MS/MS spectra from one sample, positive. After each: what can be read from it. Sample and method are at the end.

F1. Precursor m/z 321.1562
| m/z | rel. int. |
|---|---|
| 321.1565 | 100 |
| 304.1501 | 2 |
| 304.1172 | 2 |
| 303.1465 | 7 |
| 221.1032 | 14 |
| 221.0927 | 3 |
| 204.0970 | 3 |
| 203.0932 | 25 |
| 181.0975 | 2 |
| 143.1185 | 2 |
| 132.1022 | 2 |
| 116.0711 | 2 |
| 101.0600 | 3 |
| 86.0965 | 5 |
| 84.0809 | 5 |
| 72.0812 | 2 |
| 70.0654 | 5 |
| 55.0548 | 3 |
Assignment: Best formula C15H20N4O4 as [M+H]+; not identified further. RT 2.2 min.
Assigned peaks: m/z 321.1565 C15H21N4O4+ (precursor); m/z 303.1465 C15H19N4O3+ (H2O lost); m/z 221.1032 C10H13N4O2+; m/z 221.0927 C11H13N2O3+; m/z 203.0932 C10H11N4O+; m/z 181.0975 C9H13N2O2+; m/z 143.1185 C7H15N2O+; m/z 132.1022 C6H14NO2+; m/z 116.0711 C5H10NO2+; m/z 101.0600 C5H9O2+; m/z 86.0965 C5H12N+; m/z 84.0809 C5H10N+; m/z 72.0812 C4H10N+; m/z 70.0654 C4H8N+; m/z 55.0548 C4H7+

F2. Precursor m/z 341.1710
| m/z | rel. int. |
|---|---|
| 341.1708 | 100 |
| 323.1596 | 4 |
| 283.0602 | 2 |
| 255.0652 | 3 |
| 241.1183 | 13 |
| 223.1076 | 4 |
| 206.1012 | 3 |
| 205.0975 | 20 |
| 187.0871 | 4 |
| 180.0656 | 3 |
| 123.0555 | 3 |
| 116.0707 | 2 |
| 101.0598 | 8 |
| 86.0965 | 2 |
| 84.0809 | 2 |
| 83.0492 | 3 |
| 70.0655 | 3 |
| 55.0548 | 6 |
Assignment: Ion C16H25N2O6+, likely [M+H]+ of C16H24N2O6; structure open. RT 2.2 min.
Assigned peaks: m/z 341.1708 C16H25N2O6+ (precursor); m/z 323.1596 C16H23N2O5+ (H2O lost); m/z 241.1183 C11H17N2O4+; m/z 223.1076 C11H15N2O3+; m/z 205.0975 C11H13N2O2+; m/z 187.0871 C11H11N2O+; m/z 180.0656 C9H10NO3+; m/z 123.0555 C6H7N2O+; m/z 116.0707 C5H10NO2+; m/z 101.0598 C5H9O2+; m/z 86.0965 C5H12N+; m/z 84.0809 C5H10N+; m/z 83.0492 C5H7O+; m/z 70.0655 C4H8N+; m/z 55.0548 C4H7+

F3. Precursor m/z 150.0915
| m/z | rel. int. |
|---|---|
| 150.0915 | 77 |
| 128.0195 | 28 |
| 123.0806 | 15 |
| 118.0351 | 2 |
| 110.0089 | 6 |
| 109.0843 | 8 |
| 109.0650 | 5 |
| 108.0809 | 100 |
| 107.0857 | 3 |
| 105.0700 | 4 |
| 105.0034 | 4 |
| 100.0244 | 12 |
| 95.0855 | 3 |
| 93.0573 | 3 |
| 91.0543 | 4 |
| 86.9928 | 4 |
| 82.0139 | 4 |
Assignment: Ion C9H12NO+, likely [M+H]+ of C9H11NO; structure open. RT 2.5 min.
Assigned peaks: m/z 150.0915 C9H12NO+ (precursor); m/z 123.0806 C8H11O+ (HCN lost); m/z 109.0650 C7H9O+ (C2H3N lost); m/z 108.0809 C7H10N+ (C2H2O lost); m/z 105.0700 C8H9+ (CH3NO lost)
Possible structures for C9H11NO [M+H]+ (probability): 4`-Methylacetanilide, CC(=O)Nc1ccc(C)cc1 9%; 2`-Methylacetanilide, CC(=O)Nc1ccccc1C 3%; something else 88%

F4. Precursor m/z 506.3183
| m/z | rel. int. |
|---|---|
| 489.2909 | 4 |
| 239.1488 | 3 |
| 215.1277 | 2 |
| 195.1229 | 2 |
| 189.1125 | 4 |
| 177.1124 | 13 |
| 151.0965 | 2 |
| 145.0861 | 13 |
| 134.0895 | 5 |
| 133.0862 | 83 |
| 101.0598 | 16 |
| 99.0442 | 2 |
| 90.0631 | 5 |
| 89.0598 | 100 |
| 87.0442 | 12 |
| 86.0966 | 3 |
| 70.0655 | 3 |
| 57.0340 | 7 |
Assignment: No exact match. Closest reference: undecaethylene glycol, OCCOCCOCCOCCOCCOCCOCCOCCOCCOCCOCCO ([M+NH4]+ 520.3328), shifted by -14.0157 (-CH2). 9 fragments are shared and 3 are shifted. Ion C21H48NO12+, neutral C21H44O12. Suggests one CH2 fewer (demethylated form or lower homolog). The link is tentative. RT 2.5 min.
Assigned peaks: m/z 489.2909 C21H45O12+ (NH3 lost); m/z 177.1124 C8H17O4+; m/z 133.0862 C6H13O3+; m/z 89.0598 C4H9O2+; m/z 87.0442 C4H7O2+

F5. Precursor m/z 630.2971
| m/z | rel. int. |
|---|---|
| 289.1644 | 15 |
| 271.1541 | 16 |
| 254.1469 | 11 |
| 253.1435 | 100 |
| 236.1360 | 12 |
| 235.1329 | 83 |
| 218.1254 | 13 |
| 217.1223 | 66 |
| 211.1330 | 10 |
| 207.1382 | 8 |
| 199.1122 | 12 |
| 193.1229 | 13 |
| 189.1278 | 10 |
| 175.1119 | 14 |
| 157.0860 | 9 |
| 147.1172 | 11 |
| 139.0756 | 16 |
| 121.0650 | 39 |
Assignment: Ion C26H48NO16+, likely [M+NH4]+ of C26H44O16; structure open. RT 2.7 min.
Assigned peaks: m/z 289.1644 C14H25O6+; m/z 271.1541 C14H23O5+; m/z 253.1435 C14H21O4+; m/z 235.1329 C14H19O3+; m/z 217.1223 C14H17O2+; m/z 211.1330 C12H19O3+; m/z 207.1382 C13H19O2+; m/z 199.1122 C14H15O+; m/z 193.1229 C12H17O2+; m/z 189.1278 C13H17O+; m/z 175.1119 C12H15O+; m/z 157.0860 C8H13O3+; m/z 147.1172 C11H15+; m/z 139.0756 C8H11O2+; m/z 121.0650 C8H9O+
Possible structures for C26H44O16 [M+NH4]+ (probability): CC(CC=CCC(C)C(CC(=O)O)OC1OC(CO)C(O)C(O)C1O)C(CC(=O)O)OC1OC(CO)C(O)C(O)C1O 17%; something else 83%

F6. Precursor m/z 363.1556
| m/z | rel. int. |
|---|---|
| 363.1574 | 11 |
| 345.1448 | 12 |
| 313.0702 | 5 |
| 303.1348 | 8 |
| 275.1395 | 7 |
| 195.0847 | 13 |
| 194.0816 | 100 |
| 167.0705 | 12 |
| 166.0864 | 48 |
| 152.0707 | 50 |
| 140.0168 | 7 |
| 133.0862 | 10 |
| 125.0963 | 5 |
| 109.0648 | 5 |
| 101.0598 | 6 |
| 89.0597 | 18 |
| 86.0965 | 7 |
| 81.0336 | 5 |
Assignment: Ion C18H23N2O6+, likely [M+H]+ of C18H22N2O6; structure open. RT 2.8 min.
Assigned peaks: m/z 363.1574 C18H23N2O6+ (precursor); m/z 345.1448 C18H21N2O5+ (H2O lost); m/z 303.1348 C16H19N2O4+ (C2H4O2 lost); m/z 275.1395 C15H19N2O3+ (C3H4O3 lost); m/z 194.0816 C10H12NO3+; m/z 167.0705 C9H11O3+; m/z 166.0864 C9H12NO2+; m/z 152.0707 C8H10NO2+; m/z 133.0862 C6H13O3+; m/z 125.0963 C8H13O+; m/z 109.0648 C7H9O+; m/z 101.0598 C5H9O2+; m/z 89.0597 C4H9O2+; m/z 86.0965 C5H12N+; m/z 81.0336 C5H5O+

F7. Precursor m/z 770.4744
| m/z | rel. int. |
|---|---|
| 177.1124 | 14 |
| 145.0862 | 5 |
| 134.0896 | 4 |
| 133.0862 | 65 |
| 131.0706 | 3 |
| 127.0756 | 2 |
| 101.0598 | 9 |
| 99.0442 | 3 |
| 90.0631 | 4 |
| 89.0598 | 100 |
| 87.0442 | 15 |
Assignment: Ion C33H72NO18+, likely [M+NH4]+ of C33H68O18; structure open. RT 2.9 min.
Assigned peaks: m/z 177.1124 C8H17O4+; m/z 145.0862 C7H13O3+; m/z 133.0862 C6H13O3+; m/z 101.0598 C5H9O2+; m/z 89.0598 C4H9O2+; m/z 87.0442 C4H7O2+
Possible structures for C33H68O18 [M+NH4]+ (probability): OCCOCCOCCOCCOCCOCC(COCCOCCOCCOCCOCCO)OCCOCCOCCOCCOCCO 13%; something else 87%

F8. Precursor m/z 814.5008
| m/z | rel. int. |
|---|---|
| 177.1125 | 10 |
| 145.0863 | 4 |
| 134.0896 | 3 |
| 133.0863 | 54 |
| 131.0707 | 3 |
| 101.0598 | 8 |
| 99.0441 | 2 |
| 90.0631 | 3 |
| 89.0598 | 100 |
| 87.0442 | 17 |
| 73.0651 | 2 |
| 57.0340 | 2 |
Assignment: Ion C35H76NO19+, likely [M+NH4]+ of C35H72O19; structure open. RT 2.9 min.
Assigned peaks: m/z 177.1125 C8H17O4+; m/z 133.0863 C6H13O3+; m/z 101.0598 C5H9O2+; m/z 89.0598 C4H9O2+; m/z 87.0442 C4H7O2+
Possible structures for C35H72O19 [M+NH4]+ (probability): OCCOCCOCCOCCOCCOCCOCCOCCOCCOCCOCCOCCOCCOCCOCCOCCOCC(O)CO (in silico) 8%; OCCOCCOCCOCCOCC(COCCOCCOCCO)(COCCOCCOCCOCCO)COCCOCCOCCOCCO 5%; something else 87%

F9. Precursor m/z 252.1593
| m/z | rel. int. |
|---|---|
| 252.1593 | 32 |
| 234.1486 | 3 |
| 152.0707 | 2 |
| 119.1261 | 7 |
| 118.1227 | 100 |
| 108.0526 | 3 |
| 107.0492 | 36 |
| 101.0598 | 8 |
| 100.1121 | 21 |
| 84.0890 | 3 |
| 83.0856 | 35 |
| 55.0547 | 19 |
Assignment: Ion C14H22NO3+, likely [M+H]+ of C14H21NO3; structure open. RT 3.0 min.
Assigned peaks: m/z 252.1593 C14H22NO3+ (precursor); m/z 118.1227 C6H16NO+; m/z 107.0492 C7H7O+; m/z 101.0598 C5H9O2+; m/z 100.1121 C6H14N+; m/z 83.0856 C6H11+; m/z 55.0547 C4H7+

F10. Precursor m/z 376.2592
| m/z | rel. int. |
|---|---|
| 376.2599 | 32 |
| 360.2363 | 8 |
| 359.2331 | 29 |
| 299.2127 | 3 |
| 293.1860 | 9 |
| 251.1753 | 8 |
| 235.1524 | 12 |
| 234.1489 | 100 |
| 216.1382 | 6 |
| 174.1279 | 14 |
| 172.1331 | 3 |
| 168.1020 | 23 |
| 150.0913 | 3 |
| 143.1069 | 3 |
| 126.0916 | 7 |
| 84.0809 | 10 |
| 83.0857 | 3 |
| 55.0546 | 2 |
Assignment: Ion C21H34N3O3+, likely [M+H]+ of C21H33N3O3; structure open. RT 3.1 min.
Assigned peaks: m/z 376.2599 C21H34N3O3+ (precursor); m/z 359.2331 C21H31N2O3+ (NH3 lost); m/z 293.1860 C16H25N2O3+ (C5H9N lost); m/z 251.1753 C14H23N2O2+; m/z 234.1489 C14H20NO2+; m/z 216.1382 C14H18NO+; m/z 174.1279 C12H16N+; m/z 168.1020 C9H14NO2+; m/z 126.0916 C7H12NO+; m/z 84.0809 C5H10N+

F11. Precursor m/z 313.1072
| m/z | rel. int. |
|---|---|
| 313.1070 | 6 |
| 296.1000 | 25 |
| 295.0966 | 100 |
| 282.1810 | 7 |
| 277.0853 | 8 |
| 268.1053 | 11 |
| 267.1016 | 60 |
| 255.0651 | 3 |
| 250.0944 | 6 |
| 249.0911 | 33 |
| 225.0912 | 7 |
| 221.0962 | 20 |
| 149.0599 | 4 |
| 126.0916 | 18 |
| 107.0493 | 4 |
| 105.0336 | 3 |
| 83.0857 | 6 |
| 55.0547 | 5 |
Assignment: Ion C18H17O5+, likely [M+H]+ of C18H16O5; structure open. RT 3.2 min.
Assigned peaks: m/z 313.1070 C18H17O5+ (precursor); m/z 295.0966 C18H15O4+ (H2O lost); m/z 277.0853 C18H13O3+ (2 H2O lost); m/z 267.1016 C17H15O3+ (CH2O2 lost); m/z 249.0911 C17H13O2+ (CH2O2 + H2O lost); m/z 225.0912 C15H13O2+ (C3H4O3 lost); m/z 221.0962 C16H13O+ (C2H4O4 lost); m/z 149.0599 C9H9O2+; m/z 107.0493 C7H7O+; m/z 83.0857 C6H11+; m/z 55.0547 C4H7+

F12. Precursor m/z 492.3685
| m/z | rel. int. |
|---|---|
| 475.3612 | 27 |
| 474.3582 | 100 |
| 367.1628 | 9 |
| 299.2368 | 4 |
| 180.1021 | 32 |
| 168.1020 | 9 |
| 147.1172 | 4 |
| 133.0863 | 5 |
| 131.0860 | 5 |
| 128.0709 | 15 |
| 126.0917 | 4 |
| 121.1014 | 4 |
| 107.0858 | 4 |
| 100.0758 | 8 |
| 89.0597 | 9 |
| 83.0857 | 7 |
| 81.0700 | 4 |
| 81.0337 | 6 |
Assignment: Ion formula probably C29H50NO5+. RT 3.3 min.
Assigned peaks: m/z 474.3582 C29H48NO4+ (H2O lost); m/z 180.1021 C10H14NO2+; m/z 168.1020 C9H14NO2+; m/z 131.0860 C10H11+; m/z 128.0709 C6H10NO2+; m/z 126.0917 C7H12NO+; m/z 121.1014 C9H13+; m/z 100.0758 C5H10NO+; m/z 83.0857 C6H11+; m/z 81.0700 C6H9+; m/z 81.0337 C5H5O+

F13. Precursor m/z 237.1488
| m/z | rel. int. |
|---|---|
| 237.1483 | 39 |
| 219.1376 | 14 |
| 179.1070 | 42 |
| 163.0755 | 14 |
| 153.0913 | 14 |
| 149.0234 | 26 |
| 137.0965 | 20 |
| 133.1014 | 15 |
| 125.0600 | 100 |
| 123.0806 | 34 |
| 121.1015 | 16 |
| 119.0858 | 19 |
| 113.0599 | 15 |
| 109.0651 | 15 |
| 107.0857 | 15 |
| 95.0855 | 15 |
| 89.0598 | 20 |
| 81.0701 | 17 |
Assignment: Composition C14H21O3+; not identified further. RT 3.5 min.
Assigned peaks: m/z 237.1483 C14H21O3+ (precursor); m/z 219.1376 C14H19O2+ (H2O lost); m/z 179.1070 C11H15O2+ (C3H6O lost); m/z 163.0755 C10H11O2+ (C4H10O lost); m/z 153.0913 C9H13O2+ (C5H8O lost); m/z 137.0965 C9H13O+; m/z 133.1014 C10H13+; m/z 125.0600 C7H9O2+; m/z 123.0806 C8H11O+; m/z 121.1015 C9H13+; m/z 119.0858 C9H11+; m/z 113.0599 C6H9O2+; m/z 109.0651 C7H9O+; m/z 107.0857 C8H11+; m/z 95.0855 C7H11+; m/z 81.0701 C6H9+

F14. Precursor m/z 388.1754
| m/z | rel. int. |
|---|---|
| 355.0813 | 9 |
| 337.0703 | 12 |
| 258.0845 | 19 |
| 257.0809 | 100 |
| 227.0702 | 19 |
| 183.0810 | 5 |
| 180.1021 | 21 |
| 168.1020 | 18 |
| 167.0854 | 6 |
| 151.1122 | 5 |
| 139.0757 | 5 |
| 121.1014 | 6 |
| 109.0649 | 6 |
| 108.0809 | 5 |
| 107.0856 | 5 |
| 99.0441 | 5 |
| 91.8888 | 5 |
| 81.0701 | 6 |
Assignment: Composition C21H26NO6+; not identified further. RT 3.5 min.
Assigned peaks: m/z 257.0809 C15H13O4+; m/z 227.0702 C14H11O3+; m/z 183.0810 C13H11O+; m/z 180.1021 C10H14NO2+; m/z 168.1020 C9H14NO2+; m/z 167.0854 C13H11+; m/z 151.1122 C10H15O+; m/z 139.0757 C8H11O2+; m/z 121.1014 C9H13+; m/z 109.0649 C7H9O+; m/z 107.0856 C8H11+; m/z 99.0441 C5H7O2+; m/z 81.0701 C6H9+

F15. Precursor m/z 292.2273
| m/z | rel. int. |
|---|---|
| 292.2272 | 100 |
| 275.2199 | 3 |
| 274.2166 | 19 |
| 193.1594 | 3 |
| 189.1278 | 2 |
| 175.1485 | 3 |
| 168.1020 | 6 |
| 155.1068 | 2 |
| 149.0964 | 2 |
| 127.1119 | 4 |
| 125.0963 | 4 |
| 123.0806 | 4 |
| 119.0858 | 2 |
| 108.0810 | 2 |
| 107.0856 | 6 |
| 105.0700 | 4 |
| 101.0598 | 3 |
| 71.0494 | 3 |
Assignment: Ion C18H30NO2+, likely [M+H]+ of C18H29NO2; structure open. RT 3.5 min.
Assigned peaks: m/z 292.2272 C18H30NO2+ (precursor); m/z 274.2166 C18H28NO+ (H2O lost); m/z 193.1594 C13H21O+ (C5H9NO lost); m/z 189.1278 C13H17O+; m/z 175.1485 C13H19+; m/z 168.1020 C9H14NO2+; m/z 155.1068 C9H15O2+; m/z 149.0964 C10H13O+; m/z 127.1119 C8H15O+; m/z 125.0963 C8H13O+; m/z 123.0806 C8H11O+; m/z 119.0858 C9H11+; m/z 108.0810 C7H10N+; m/z 107.0856 C8H11+; m/z 105.0700 C8H9+; m/z 101.0598 C5H9O2+; m/z 71.0494 C4H7O+

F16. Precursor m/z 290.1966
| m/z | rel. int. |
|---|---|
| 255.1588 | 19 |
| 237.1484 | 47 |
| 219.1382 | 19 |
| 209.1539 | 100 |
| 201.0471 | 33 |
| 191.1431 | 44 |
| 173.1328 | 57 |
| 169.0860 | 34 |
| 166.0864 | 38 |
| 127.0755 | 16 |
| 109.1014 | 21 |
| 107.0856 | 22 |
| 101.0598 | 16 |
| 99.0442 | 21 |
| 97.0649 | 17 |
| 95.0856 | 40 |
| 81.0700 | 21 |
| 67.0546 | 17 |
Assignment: Ion C14H28NO5+, likely [M+NH4]+ of C14H24O5; structure open. RT 3.6 min.
Assigned peaks: m/z 255.1588 C14H23O4+ (H2O + NH3 lost); m/z 237.1484 C14H21O3+ (2 H2O + NH3 lost); m/z 219.1382 C14H19O2+ (H9NO3 lost); m/z 209.1539 C13H21O2+ (CH7NO3 lost); m/z 191.1431 C13H19O+ (CH9NO4 lost); m/z 173.1328 C13H17+; m/z 127.0755 C7H11O2+; m/z 109.1014 C8H13+; m/z 107.0856 C8H11+; m/z 101.0598 C5H9O2+; m/z 99.0442 C5H7O2+; m/z 97.0649 C6H9O+; m/z 95.0856 C7H11+; m/z 81.0700 C6H9+; m/z 67.0546 C5H7+

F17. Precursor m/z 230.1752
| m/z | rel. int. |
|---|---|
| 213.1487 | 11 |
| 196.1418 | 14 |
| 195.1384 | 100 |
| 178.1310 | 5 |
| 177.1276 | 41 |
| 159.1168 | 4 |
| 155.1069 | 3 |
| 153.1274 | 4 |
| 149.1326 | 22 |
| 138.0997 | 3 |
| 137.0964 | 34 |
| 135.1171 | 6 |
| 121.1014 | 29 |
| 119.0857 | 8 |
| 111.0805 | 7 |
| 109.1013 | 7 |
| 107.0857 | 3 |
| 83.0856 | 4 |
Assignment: Level 3: related to the [M+NH4]+ ion of 2-((1S)-1-Hydroxypentyl)-4-methoxy-2,3-dihydropyran-6-one, CCCCC(O)C1CC(OC)=CC(=O)O1, with +CH2 -O (-1.9793 Da). 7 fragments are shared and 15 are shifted. That gives C12H20O3 ([M+NH4]+). The formula is firmer than the structure. RT 3.6 min.
Assigned peaks: m/z 213.1487 C12H21O3+ (NH3 lost); m/z 195.1384 C12H19O2+ (H2O + NH3 lost); m/z 177.1276 C12H17O+ (2 H2O + NH3 lost); m/z 155.1069 C9H15O2+ (C3H9NO lost); m/z 153.1274 C10H17O+ (C2H7NO2 lost); m/z 149.1326 C11H17+ (CH7NO3 lost); m/z 137.0964 C9H13O+ (C3H11NO2 lost); m/z 135.1171 C10H15+ (C2H9NO3 lost); m/z 121.1014 C9H13+; m/z 119.0857 C9H11+; m/z 111.0805 C7H11O+; m/z 109.1013 C8H13+; m/z 107.0857 C8H11+; m/z 83.0856 C6H11+

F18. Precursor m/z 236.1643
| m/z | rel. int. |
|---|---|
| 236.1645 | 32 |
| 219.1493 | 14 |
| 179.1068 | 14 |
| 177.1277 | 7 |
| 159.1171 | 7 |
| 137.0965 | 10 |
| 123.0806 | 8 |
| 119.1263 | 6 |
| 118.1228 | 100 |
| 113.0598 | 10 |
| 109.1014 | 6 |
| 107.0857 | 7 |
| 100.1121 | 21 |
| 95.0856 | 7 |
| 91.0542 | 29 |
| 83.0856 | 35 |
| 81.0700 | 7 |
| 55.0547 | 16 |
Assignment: Ion C14H22NO2+, likely [M+H]+ of C14H21NO2; structure open. RT 3.6 min.
Assigned peaks: m/z 236.1645 C14H22NO2+ (precursor); m/z 179.1068 C11H15O2+ (C3H7N lost); m/z 177.1277 C12H17O+ (C2H5NO lost); m/z 159.1171 C12H15+ (C2H7NO2 lost); m/z 137.0965 C9H13O+ (C5H9NO lost); m/z 123.0806 C8H11O+; m/z 118.1228 C6H16NO+; m/z 113.0598 C6H9O2+; m/z 109.1014 C8H13+; m/z 107.0857 C8H11+; m/z 100.1121 C6H14N+; m/z 95.0856 C7H11+; m/z 91.0542 C7H7+; m/z 83.0856 C6H11+; m/z 81.0700 C6H9+; m/z 55.0547 C4H7+
Possible structures for C14H21NO2 [M+H]+ (probability): N-(1-hydroxy-4-methylpentan-2-yl)-2-phenylacetamide, CC(C)CC(CO)NC(=O)Cc1ccccc1 10%; something else 90%

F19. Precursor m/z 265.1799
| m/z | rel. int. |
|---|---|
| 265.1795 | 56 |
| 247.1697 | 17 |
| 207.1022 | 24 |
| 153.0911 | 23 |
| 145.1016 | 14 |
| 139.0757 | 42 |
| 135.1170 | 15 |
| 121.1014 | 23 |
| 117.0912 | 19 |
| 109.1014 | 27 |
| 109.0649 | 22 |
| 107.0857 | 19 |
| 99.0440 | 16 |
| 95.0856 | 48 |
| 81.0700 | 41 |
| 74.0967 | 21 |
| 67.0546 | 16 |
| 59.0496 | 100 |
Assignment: Formula only (level 4): ion C16H25O3+; adduct uncertain. RT 4.1 min.
Assigned peaks: m/z 265.1795 C16H25O3+ (precursor); m/z 247.1697 C16H23O2+ (H2O lost); m/z 207.1022 C12H15O3+ (C4H10 lost); m/z 153.0911 C9H13O2+; m/z 145.1016 C11H13+; m/z 139.0757 C8H11O2+; m/z 135.1170 C10H15+; m/z 121.1014 C9H13+; m/z 117.0912 C6H13O2+; m/z 109.1014 C8H13+; m/z 109.0649 C7H9O+; m/z 107.0857 C8H11+; m/z 99.0440 C5H7O2+; m/z 95.0856 C7H11+; m/z 81.0700 C6H9+; m/z 67.0546 C5H7+; m/z 59.0496 C3H7O+

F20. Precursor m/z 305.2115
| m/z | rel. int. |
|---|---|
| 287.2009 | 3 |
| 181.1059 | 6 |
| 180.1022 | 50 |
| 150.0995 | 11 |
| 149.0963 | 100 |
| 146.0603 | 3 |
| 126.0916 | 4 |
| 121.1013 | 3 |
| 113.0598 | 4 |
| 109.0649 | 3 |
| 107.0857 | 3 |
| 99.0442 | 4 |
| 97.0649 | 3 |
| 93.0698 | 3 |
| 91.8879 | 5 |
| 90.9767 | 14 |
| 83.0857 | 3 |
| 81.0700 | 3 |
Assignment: Ion C19H29O3+, likely [M+H]+ of C19H28O3; structure open. RT 4.2 min.
Assigned peaks: m/z 149.0963 C10H13O+; m/z 113.0598 C6H9O2+
Possible structures for C19H28O3 [M+H]+ (probability): Cc1cc(C)c2c(c1C)OC(C)(CCCC(C)C(=O)O)CC2 (in silico) 15%; something else 85%

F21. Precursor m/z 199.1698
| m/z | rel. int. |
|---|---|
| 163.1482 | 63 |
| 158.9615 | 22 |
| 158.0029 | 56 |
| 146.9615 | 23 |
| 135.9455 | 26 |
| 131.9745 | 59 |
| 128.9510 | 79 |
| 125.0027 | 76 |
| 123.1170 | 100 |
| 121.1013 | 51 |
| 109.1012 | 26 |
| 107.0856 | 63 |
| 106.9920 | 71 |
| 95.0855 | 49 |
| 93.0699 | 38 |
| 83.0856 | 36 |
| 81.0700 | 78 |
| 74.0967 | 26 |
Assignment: Ion C12H23O2+, likely [M+H]+ of C12H22O2; structure open. RT 4.3 min.
Assigned peaks: m/z 163.1482 C12H19+ (2 H2O lost); m/z 123.1170 C9H15+ (C3H8O2 lost); m/z 121.1013 C9H13+ (C3H10O2 lost); m/z 109.1012 C8H13+ (C4H10O2 lost); m/z 107.0856 C8H11+ (C4H12O2 lost); m/z 95.0855 C7H11+; m/z 93.0699 C7H9+; m/z 83.0856 C6H11+; m/z 81.0700 C6H9+

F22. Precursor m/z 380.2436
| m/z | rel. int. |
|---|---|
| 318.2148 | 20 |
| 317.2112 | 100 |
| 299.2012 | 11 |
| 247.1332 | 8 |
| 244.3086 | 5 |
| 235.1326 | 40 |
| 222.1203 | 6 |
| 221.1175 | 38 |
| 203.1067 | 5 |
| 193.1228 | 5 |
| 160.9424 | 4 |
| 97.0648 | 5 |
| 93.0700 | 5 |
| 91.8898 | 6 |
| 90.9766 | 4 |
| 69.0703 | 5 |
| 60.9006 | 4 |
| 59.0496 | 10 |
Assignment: Ion C21H34NO5+, likely [M+NH4]+ of C21H30O5; structure open. RT 4.8 min.
Assigned peaks: m/z 317.2112 C20H29O3+ (CH5NO2 lost); m/z 299.2012 C20H27O2+ (CH7NO3 lost); m/z 247.1332 C15H19O3+; m/z 235.1326 C14H19O3+; m/z 221.1175 C13H17O3+; m/z 203.1067 C13H15O2+; m/z 193.1228 C12H17O2+; m/z 97.0648 C6H9O+; m/z 93.0700 C7H9+; m/z 69.0703 C5H9+; m/z 59.0496 C3H7O+

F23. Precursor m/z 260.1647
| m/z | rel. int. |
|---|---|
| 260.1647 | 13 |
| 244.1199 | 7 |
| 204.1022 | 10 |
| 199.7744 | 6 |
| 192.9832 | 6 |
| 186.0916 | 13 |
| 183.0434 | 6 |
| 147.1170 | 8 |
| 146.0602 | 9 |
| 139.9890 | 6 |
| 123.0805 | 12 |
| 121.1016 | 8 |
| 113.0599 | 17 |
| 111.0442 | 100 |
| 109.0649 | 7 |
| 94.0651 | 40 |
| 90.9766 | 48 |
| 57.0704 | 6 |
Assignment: Composition C16H22NO2+; not identified further. RT 5.2 min.
Assigned peaks: m/z 260.1647 C16H22NO2+ (precursor); m/z 204.1022 C12H14NO2+ (C4H8 lost); m/z 186.0916 C12H12NO+ (C4H10O lost); m/z 147.1170 C11H15+; m/z 146.0602 C9H8NO+; m/z 123.0805 C8H11O+; m/z 121.1016 C9H13+; m/z 113.0599 C6H9O2+; m/z 111.0442 C6H7O2+; m/z 109.0649 C7H9O+; m/z 94.0651 C6H8N+; m/z 57.0704 C4H9+

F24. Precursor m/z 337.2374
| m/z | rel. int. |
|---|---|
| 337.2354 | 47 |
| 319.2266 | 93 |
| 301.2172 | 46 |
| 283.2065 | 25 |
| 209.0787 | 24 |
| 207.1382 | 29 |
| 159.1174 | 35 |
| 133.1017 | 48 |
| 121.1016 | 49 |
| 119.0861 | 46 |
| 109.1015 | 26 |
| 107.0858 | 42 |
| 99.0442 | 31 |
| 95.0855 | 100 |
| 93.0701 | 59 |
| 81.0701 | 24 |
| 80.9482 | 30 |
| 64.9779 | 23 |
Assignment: Composition C20H33O4+; not identified further. RT 5.3 min.
Assigned peaks: m/z 337.2354 C20H33O4+ (precursor); m/z 319.2266 C20H31O3+ (H2O lost); m/z 301.2172 C20H29O2+ (2 H2O lost); m/z 283.2065 C20H27O+ (3 H2O lost); m/z 207.1382 C13H19O2+; m/z 159.1174 C12H15+; m/z 133.1017 C10H13+; m/z 121.1016 C9H13+; m/z 119.0861 C9H11+; m/z 109.1015 C8H13+; m/z 107.0858 C8H11+; m/z 99.0442 C5H7O2+; m/z 95.0855 C7H11+; m/z 93.0701 C7H9+; m/z 81.0701 C6H9+

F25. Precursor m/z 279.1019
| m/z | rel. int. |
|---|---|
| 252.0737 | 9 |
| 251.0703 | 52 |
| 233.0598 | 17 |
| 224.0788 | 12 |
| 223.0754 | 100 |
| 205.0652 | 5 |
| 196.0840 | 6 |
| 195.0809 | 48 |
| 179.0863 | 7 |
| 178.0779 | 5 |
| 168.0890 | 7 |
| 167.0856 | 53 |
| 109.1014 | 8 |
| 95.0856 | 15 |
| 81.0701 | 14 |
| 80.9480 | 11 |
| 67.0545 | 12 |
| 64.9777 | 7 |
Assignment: Ion formula probably C18H15O3+. RT 5.4 min.
Assigned peaks: m/z 251.0703 C16H11O3+ (C2H4 lost); m/z 233.0598 C16H9O2+ (C2H6O lost); m/z 223.0754 C15H11O2+ (C3H4O lost); m/z 205.0652 C15H9O+ (C3H6O2 lost); m/z 195.0809 C14H11O+ (C4H4O2 lost); m/z 179.0863 C14H11+; m/z 167.0856 C13H11+; m/z 81.0701 C6H9+; m/z 67.0545 C5H7+

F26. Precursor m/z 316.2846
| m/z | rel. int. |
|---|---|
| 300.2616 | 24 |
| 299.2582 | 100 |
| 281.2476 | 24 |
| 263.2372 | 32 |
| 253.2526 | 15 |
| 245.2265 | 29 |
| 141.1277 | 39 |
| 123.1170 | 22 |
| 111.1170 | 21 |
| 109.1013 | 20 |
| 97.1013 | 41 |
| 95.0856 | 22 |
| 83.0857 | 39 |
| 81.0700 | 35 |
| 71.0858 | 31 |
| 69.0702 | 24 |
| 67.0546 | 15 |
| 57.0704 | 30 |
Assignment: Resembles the [M+NH4]+ spectrum of Nephromopsic acid (CCCCCCCCCCCCCC1OC(=O)C(C)C1C(=O)O, m/z 344.2795); the precursor differs by -CO. (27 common, 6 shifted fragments) That gives C18H34O3 ([M+NH4]+). The scaffold is a hypothesis. RT 6.1 min.
Assigned peaks: m/z 299.2582 C18H35O3+ (NH3 lost); m/z 281.2476 C18H33O2+ (H2O + NH3 lost); m/z 263.2372 C18H31O+ (2 H2O + NH3 lost); m/z 253.2526 C17H33O+ (CH5NO2 lost); m/z 245.2265 C18H29+ (H9NO3 lost); m/z 123.1170 C9H15+; m/z 111.1170 C8H15+; m/z 109.1013 C8H13+; m/z 97.1013 C7H13+; m/z 95.0856 C7H11+; m/z 83.0857 C6H11+; m/z 81.0700 C6H9+; m/z 71.0858 C5H11+; m/z 69.0702 C5H9+; m/z 67.0546 C5H7+; m/z 57.0704 C4H9+

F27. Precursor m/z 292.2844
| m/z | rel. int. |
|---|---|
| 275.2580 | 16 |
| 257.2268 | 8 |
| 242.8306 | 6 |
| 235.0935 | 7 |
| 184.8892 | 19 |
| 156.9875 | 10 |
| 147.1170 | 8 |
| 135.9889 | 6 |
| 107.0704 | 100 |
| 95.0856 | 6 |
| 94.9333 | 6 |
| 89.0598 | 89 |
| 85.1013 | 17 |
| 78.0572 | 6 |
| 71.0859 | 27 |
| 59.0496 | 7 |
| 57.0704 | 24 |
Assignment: Composition C16H38NO3+; not identified further. RT 6.1 min.
Assigned peaks: m/z 275.2580 C16H35O3+ (NH3 lost); m/z 107.0704 C4H11O3+; m/z 95.0856 C7H11+; m/z 85.1013 C6H13+; m/z 71.0859 C5H11+; m/z 59.0496 C3H7O+; m/z 57.0704 C4H9+

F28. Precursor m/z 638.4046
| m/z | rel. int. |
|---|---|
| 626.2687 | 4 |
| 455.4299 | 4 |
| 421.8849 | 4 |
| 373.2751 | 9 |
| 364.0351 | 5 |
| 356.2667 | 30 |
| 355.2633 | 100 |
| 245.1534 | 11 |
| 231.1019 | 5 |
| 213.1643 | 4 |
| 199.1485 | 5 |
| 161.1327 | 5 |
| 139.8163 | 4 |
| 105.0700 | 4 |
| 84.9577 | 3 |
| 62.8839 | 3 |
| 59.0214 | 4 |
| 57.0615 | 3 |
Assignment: Ion C38H56NO7+, likely [M+NH4]+ of C38H52O7; structure open. RT 6.2 min.
Assigned peaks: m/z 373.2751 C24H37O3+; m/z 355.2633 C24H35O2+; m/z 245.1534 C16H21O2+; m/z 231.1019 C14H15O3+; m/z 213.1643 C16H21+; m/z 199.1485 C15H19+; m/z 161.1327 C12H17+
Possible structures for C38H52O7 [M+NH4]+ (probability): COc1ccc2cc(C(C)C(=O)OC3CCC4(C)C(C3)CC(O)C3C4CC(O)C4(C)C(C(C)CCC(=O)O)CCC34)ccc2c1 (in silico) 19%; something else 81%

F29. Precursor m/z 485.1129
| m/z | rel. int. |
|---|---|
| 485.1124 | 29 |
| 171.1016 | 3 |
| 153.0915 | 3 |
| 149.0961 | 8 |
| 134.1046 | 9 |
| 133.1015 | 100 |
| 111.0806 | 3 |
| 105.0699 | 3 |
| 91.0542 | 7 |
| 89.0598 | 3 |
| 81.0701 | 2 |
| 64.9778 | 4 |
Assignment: Composition C23H21F3N2NaO3S+; not identified further. This ion alone may not settle the call. RT 6.4 min.
Assigned peaks: m/z 485.1124 C23H21F3N2NaO3S+ (precursor); m/z 149.0961 C10H13O+; m/z 133.1015 C10H13+; m/z 91.0542 C7H7+

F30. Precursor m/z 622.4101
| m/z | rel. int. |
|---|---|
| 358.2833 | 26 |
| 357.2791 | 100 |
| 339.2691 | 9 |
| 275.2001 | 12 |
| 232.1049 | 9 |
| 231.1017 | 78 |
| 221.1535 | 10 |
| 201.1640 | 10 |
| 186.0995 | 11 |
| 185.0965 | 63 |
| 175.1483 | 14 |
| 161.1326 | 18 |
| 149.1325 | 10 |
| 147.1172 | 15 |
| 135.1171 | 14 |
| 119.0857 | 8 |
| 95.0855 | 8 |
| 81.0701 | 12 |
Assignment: Ion C38H56NO6+, likely [M+NH4]+ of C38H52O6; structure open. RT 6.8 min.
Assigned peaks: m/z 357.2791 C24H37O2+; m/z 339.2691 C24H35O+; m/z 275.2001 C18H27O2+; m/z 231.1017 C14H15O3+; m/z 221.1535 C14H21O2+; m/z 201.1640 C15H21+; m/z 185.0965 C13H13O+; m/z 175.1483 C13H19+; m/z 161.1326 C12H17+; m/z 149.1325 C11H17+; m/z 147.1172 C11H15+; m/z 135.1171 C10H15+; m/z 119.0857 C9H11+; m/z 95.0855 C7H11+; m/z 81.0701 C6H9+
Possible structures for C38H52O6 [M+NH4]+ (probability): COc1ccc2cc(C(C)C(=O)OC3CCC4(C)C(C3)CC(O)C3C4CCC4(C)C(C(C)CCC(=O)O)CCC34)ccc2c1 (in silico) 9%; COc1ccc2cc(C(C)C(=O)OC3CCC4(C)C(CCC5C4CC(O)C4(C)C(C(C)CCC(=O)O)CCC54)C3)ccc2c1 (in silico) 3%; something else 88%

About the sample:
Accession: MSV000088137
